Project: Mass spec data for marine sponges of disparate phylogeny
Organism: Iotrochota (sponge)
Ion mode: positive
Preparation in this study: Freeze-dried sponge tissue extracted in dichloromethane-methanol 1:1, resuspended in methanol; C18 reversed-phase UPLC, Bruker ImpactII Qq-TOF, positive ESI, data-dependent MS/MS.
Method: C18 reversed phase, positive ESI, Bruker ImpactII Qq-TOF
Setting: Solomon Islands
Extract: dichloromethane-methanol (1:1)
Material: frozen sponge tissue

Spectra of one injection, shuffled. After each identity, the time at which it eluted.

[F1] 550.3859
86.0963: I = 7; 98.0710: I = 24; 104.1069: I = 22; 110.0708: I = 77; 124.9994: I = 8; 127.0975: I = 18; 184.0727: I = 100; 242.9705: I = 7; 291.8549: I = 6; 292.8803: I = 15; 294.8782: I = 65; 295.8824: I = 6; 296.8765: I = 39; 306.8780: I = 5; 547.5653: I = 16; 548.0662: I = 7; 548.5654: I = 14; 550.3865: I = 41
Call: Lipid: LPC 20:1 (C28H56NO7P, [M+H]+). Retention time: 12.2 min.
Fragment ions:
- 86.0963 = C5H12N+
- 104.1069 = C5H14NO+
- 124.9994 = C2H6O4P+
- 184.0727 = C5H15NO4P+
- 550.3865 = C28H57NO7P+ precursor

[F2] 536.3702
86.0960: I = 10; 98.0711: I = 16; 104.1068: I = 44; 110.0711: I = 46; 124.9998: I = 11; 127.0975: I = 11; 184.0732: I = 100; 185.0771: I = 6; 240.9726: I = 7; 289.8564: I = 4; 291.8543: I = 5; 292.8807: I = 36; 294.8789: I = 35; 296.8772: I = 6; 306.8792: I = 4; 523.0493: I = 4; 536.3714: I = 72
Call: Fragments are those of a lysophosphatidylcholine. Mass fits LPC 19:1, C27H54NO7P, as [M+H]+. Retention time: 11.5 min.
Fragment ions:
- 86.0960 = C5H12N+
- 104.1068 = C5H14NO+
- 124.9998 = C2H6O4P+
- 184.0732 = C5H15NO4P+
- 536.3714 = C27H55NO7P+ precursor

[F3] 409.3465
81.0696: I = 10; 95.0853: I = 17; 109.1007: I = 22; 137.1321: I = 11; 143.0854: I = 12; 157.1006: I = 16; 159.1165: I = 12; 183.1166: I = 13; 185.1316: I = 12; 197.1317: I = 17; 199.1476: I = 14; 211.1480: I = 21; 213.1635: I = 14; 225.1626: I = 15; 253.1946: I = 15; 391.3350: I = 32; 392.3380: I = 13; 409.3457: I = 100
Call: Ion formula probably C29H45O+. Likely class: Steroids and steroid derivatives. Retention time: 16.0 min.
Fragment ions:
- 81.0696 = C6H9+
- 95.0853 = C7H11+
- 109.1007 = C8H13+
- 137.1321 = C10H17+
- 143.0854 = C11H11+
- 157.1006 = C12H13+
- 159.1165 = C12H15+
- 183.1166 = C14H15+
- 185.1316 = C14H17+
- 197.1317 = C15H17+
- 199.1476 = C15H19+
- 211.1480 = C16H19+
- 213.1635 = C16H21+
- 225.1626 = C17H21+
- 253.1946 = C19H25+
- 391.3350 = C29H43+ (H2O lost)
- 409.3457 = C29H45O+ precursor

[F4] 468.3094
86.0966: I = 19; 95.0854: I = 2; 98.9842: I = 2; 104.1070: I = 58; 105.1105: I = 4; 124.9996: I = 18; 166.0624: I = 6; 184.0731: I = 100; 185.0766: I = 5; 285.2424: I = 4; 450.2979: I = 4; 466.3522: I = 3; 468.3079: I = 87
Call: Fragments are those of a lysophosphatidylcholine. Mass fits LPC 14:0, C22H46NO7P, as [M+H]+. Retention time: 8.6 min.
Fragment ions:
- 86.0966 = C5H12N+
- 104.1070 = C5H14NO+
- 124.9996 = C2H6O4P+
- 166.0624 = C5H13NO3P+
- 184.0731 = C5H15NO4P+
- 285.2424 = C17H33O3+
- 468.3079 = C22H47NO7P+ precursor

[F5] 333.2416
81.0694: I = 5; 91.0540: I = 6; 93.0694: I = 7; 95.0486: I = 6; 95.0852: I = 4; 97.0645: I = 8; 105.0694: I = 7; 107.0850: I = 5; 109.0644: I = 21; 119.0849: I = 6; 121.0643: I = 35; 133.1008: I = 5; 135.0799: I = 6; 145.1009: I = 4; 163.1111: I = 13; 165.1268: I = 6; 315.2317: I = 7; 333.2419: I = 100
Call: C21H33O3+; most likely C21H32O3 as [M+H]+. No structure assigned. Retention time: 13.5 min.
Fragment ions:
- 81.0694 = C6H9+
- 91.0540 = C7H7+
- 93.0694 = C7H9+
- 95.0486 = C6H7O+
- 95.0852 = C7H11+
- 97.0645 = C6H9O+
- 105.0694 = C8H9+
- 107.0850 = C8H11+
- 109.0644 = C7H9O+
- 119.0849 = C9H11+
- 121.0643 = C8H9O+
- 133.1008 = C10H13+
- 135.0799 = C9H11O+
- 145.1009 = C11H13+
- 163.1111 = C11H15O+
- 165.1268 = C11H17O+
- 315.2317 = C21H31O2+ (H2O lost)
- 333.2419 = C21H33O3+ precursor

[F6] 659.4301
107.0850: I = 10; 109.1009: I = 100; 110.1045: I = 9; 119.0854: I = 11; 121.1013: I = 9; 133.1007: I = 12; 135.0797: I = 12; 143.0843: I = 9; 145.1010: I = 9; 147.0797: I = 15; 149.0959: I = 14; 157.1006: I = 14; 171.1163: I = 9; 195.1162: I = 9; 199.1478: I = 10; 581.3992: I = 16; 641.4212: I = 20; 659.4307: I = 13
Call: [M+H]+ of Fucoxanthin (C42H58O6); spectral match. CC(=O)OC1CC(C)(C)C(=C=CC(C)=CC=CC(C)=CC=CC=C(C)C=CC=C(C)C(=O)CC23OC2(C)CC(O)CC3(C)C)C(C)(O)C1 Regioisomers cannot be ruled out by MS2. Retention time: 14.4 min.
Fragment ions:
- 107.0850 = C8H11+
- 109.1009 = C8H13+
- 119.0854 = C9H11+
- 121.1013 = C9H13+
- 133.1007 = C10H13+
- 135.0797 = C9H11O+
- 143.0843 = C11H11+
- 145.1010 = C11H13+
- 147.0797 = C10H11O+
- 149.0959 = C10H13O+
- 157.1006 = C12H13+
- 171.1163 = C13H15+
- 195.1162 = C15H15+
- 199.1478 = C15H19+
- 659.4307 = C42H59O6+ precursor

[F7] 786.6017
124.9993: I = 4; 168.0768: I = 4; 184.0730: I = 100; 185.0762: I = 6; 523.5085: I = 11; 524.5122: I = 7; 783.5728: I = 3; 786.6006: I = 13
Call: phosphatidylcholine; PC 36:2; C44H84NO8P; [M+H]+. Retention time: 24.5 min.
Fragment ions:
- 124.9993 = C2H6O4P+
- 184.0730 = C5H15NO4P+
- 523.5085 = C34H67O3+
- 786.6006 = C44H85NO8P+ precursor

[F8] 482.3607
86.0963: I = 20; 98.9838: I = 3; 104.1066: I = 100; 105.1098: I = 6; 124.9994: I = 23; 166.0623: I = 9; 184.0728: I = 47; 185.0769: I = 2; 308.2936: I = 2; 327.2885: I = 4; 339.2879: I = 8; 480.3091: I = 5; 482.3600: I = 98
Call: Lipid LPC O-16:0 (C24H52NO6P, [M+H]+), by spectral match. Retention time: 10.2 min.
Fragment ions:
- 86.0963 = C5H12N+
- 98.9838 = H4O4P+
- 104.1066 = C5H14NO+
- 124.9994 = C2H6O4P+
- 166.0623 = C5H13NO3P+
- 184.0728 = C5H15NO4P+
- 482.3600 = C24H53NO6P+ precursor

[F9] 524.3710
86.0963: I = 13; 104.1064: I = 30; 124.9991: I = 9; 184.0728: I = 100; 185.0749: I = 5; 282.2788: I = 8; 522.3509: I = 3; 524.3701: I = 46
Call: [M+H]+ of LPC 18:0, C26H54NO7P (rule-based lipid annotation). Retention time: 11.1 min.
Fragment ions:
- 86.0963 = C5H12N+
- 104.1064 = C5H14NO+
- 124.9991 = C2H6O4P+
- 184.0728 = C5H15NO4P+
- 282.2788 = C18H36NO+
- 524.3701 = C26H55NO7P+ precursor

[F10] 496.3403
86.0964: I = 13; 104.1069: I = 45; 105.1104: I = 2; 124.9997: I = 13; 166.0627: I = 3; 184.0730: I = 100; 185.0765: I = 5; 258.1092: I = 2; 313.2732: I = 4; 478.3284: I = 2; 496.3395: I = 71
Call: Level 3: LPC 16:0 | C24H50NO7P | [M+H]+. Retention time: 9.3 min.
Fragment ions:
- 86.0964 = C5H12N+
- 104.1069 = C5H14NO+
- 124.9997 = C2H6O4P+
- 184.0730 = C5H15NO4P+
- 496.3395 = C24H51NO7P+ precursor

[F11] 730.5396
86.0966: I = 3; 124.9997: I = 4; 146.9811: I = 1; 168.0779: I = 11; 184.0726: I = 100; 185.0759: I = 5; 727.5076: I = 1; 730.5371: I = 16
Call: PC 32:2, C40H76NO8P, [M+H]+; phosphatidylcholine by its class-specific fragments. Retention time: 18.0 min.
Fragment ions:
- 168.0779 = C5H15NO3P+
- 184.0726 = C5H15NO4P+
- 730.5371 = C40H77NO8P+ precursor

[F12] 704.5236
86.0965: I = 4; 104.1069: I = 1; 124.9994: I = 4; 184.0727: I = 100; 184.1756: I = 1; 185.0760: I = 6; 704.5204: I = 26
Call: Fragments are those of a phosphatidylcholine. Mass fits PC 30:1, C38H74NO8P, as [M+H]+. Retention time: 17.8 min.
Fragment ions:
- 86.0965 = C5H12N+
- 124.9994 = C2H6O4P+
- 184.0727 = C5H15NO4P+
- 704.5204 = C38H75NO8P+ precursor

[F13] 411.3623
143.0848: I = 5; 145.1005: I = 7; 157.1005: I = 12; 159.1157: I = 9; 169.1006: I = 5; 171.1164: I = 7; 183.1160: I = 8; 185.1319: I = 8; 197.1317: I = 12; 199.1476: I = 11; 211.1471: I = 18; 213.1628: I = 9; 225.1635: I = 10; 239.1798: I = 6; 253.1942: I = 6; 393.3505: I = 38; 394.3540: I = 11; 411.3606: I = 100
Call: Composition C29H47O+; not identified further. Retention time: 16.9 min.
Fragment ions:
- 143.0848 = C11H11+
- 145.1005 = C11H13+
- 157.1005 = C12H13+
- 159.1157 = C12H15+
- 169.1006 = C13H13+
- 171.1164 = C13H15+
- 183.1160 = C14H15+
- 185.1319 = C14H17+
- 197.1317 = C15H17+
- 199.1476 = C15H19+
- 211.1471 = C16H19+
- 213.1628 = C16H21+
- 225.1635 = C17H21+
- 239.1798 = C18H23+
- 253.1942 = C19H25+
- 393.3505 = C29H45+ (H2O lost)
- 411.3606 = C29H47O+ precursor

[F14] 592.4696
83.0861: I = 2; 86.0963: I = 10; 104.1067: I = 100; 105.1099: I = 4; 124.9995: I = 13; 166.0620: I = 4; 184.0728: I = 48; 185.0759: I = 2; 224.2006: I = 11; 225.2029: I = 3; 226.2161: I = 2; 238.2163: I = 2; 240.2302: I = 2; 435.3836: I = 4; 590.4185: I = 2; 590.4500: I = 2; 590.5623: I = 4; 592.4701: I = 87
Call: C32H66NO6P, seen as [M+H]+: LPC O-24:1. Retention time: 15.5 min.
Fragment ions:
- 86.0963 = C5H12N+
- 104.1067 = C5H14NO+
- 124.9995 = C2H6O4P+
- 166.0620 = C5H13NO3P+
- 184.0728 = C5H15NO4P+
- 592.4701 = C32H67NO6P+ precursor

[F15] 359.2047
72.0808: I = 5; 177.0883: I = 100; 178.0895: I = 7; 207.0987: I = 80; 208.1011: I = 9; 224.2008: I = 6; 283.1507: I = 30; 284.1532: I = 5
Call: Composition C14H27N6O5+; not identified further. Retention time: 6.6 min.
Fragment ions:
- 72.0808 = C4H10N+
- 177.0883 = C7H9N6+
- 207.0987 = C10H13N3O2+•
- 283.1507 = C11H19N6O3+ (C3H8O2 lost)
Candidates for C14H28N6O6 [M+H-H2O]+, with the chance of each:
- COCN(CO)c1nc(N(COC)COC)nc(N(COC)COC)n1: 0.30
- not listed: 0.70

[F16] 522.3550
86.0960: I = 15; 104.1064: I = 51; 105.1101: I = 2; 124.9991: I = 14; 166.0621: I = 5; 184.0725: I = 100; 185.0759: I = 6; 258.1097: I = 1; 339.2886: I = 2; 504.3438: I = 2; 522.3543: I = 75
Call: lysophosphatidylcholine; LPC 18:1; C26H52NO7P; [M+H]+. The chain is known only by its carbons and double bonds. Retention time: 10.4 min.
Fragment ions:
- 86.0960 = C5H12N+
- 104.1064 = C5H14NO+
- 124.9991 = C2H6O4P+
- 166.0621 = C5H13NO3P+
- 184.0725 = C5H15NO4P+
- 522.3543 = C26H53NO7P+ precursor

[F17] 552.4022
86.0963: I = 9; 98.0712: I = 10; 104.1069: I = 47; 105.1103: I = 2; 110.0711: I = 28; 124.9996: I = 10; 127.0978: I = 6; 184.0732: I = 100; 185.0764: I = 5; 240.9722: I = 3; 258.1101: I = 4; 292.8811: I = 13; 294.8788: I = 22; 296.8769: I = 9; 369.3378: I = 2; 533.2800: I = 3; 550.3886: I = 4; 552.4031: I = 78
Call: [M+H]+ of LPC 20:0, C28H58NO7P (rule-based lipid annotation). Retention time: 12.5 min.
Fragment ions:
- 86.0963 = C5H12N+
- 104.1069 = C5H14NO+
- 124.9996 = C2H6O4P+
- 184.0732 = C5H15NO4P+
- 258.1101 = C8H21NO6P+
- 552.4031 = C28H59NO7P+ precursor

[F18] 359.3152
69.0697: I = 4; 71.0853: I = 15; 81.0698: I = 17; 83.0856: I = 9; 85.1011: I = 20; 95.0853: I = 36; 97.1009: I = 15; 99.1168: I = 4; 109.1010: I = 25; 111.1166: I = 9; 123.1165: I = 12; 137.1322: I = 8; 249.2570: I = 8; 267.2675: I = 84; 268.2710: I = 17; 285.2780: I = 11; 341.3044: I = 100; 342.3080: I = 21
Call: C21H42O4, [M+H]+: MG 18:0 or an isomer (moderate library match). Retention time: 15.6 min.
Fragment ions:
- 69.0697 = C5H9+
- 71.0853 = C5H11+
- 81.0698 = C6H9+
- 83.0856 = C6H11+
- 85.1011 = C6H13+
- 95.0853 = C7H11+
- 97.1009 = C7H13+
- 99.1168 = C7H15+
- 109.1010 = C8H13+
- 111.1166 = C8H15+
- 123.1165 = C9H15+
- 137.1322 = C10H17+
- 249.2570 = C18H33+
- 267.2675 = C18H35O+ (C3H8O3 lost)
- 285.2780 = C18H37O2+ (C3H6O2 lost)
- 341.3044 = C21H41O3+ (H2O lost)

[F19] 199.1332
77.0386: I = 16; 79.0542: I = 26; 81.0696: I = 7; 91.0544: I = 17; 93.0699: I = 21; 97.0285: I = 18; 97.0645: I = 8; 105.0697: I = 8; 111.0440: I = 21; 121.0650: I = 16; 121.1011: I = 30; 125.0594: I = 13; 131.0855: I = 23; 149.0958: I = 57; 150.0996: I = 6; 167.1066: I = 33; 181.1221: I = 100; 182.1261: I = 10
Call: Composition C11H19O3+; not identified further. Retention time: 8.5 min.
Fragment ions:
- 77.0386 = C6H5+
- 79.0542 = C6H7+
- 81.0696 = C6H9+
- 91.0544 = C7H7+
- 93.0699 = C7H9+
- 97.0285 = C5H5O2+
- 97.0645 = C6H9O+
- 105.0697 = C8H9+ (C3H10O3 lost)
- 111.0440 = C6H7O2+ (C5H12O lost)
- 121.0650 = C8H9O+ (C3H10O2 lost)
- 121.1011 = C9H13+ (C2H6O3 lost)
- 125.0594 = C7H9O2+ (C4H10O lost)
- 131.0855 = C10H11+ (CH8O3 lost)
- 149.0958 = C10H13O+ (CH6O2 lost)
- 167.1066 = C10H15O2+ (CH4O lost)
- 181.1221 = C11H17O2+ (H2O lost)

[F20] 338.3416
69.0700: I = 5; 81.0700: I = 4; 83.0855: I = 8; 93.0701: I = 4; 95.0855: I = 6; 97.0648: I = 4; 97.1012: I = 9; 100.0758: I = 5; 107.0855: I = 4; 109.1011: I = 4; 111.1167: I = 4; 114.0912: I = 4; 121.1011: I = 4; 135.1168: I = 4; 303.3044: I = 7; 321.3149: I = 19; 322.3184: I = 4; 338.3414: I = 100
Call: C22H44NO+; most likely C22H43NO as [M+H]+. No structure assigned. Retention time: 16.8 min.
Fragment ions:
- 69.0700 = C5H9+
- 81.0700 = C6H9+
- 83.0855 = C6H11+
- 93.0701 = C7H9+
- 95.0855 = C7H11+
- 97.0648 = C6H9O+
- 97.1012 = C7H13+
- 100.0758 = C5H10NO+
- 107.0855 = C8H11+
- 109.1011 = C8H13+
- 111.1167 = C8H15+
- 114.0912 = C6H12NO+
- 121.1011 = C9H13+
- 135.1168 = C10H15+
- 303.3044 = C22H39+ (H2O + NH3 lost)
- 321.3149 = C22H41O+ (NH3 lost)
- 338.3414 = C22H44NO+ precursor
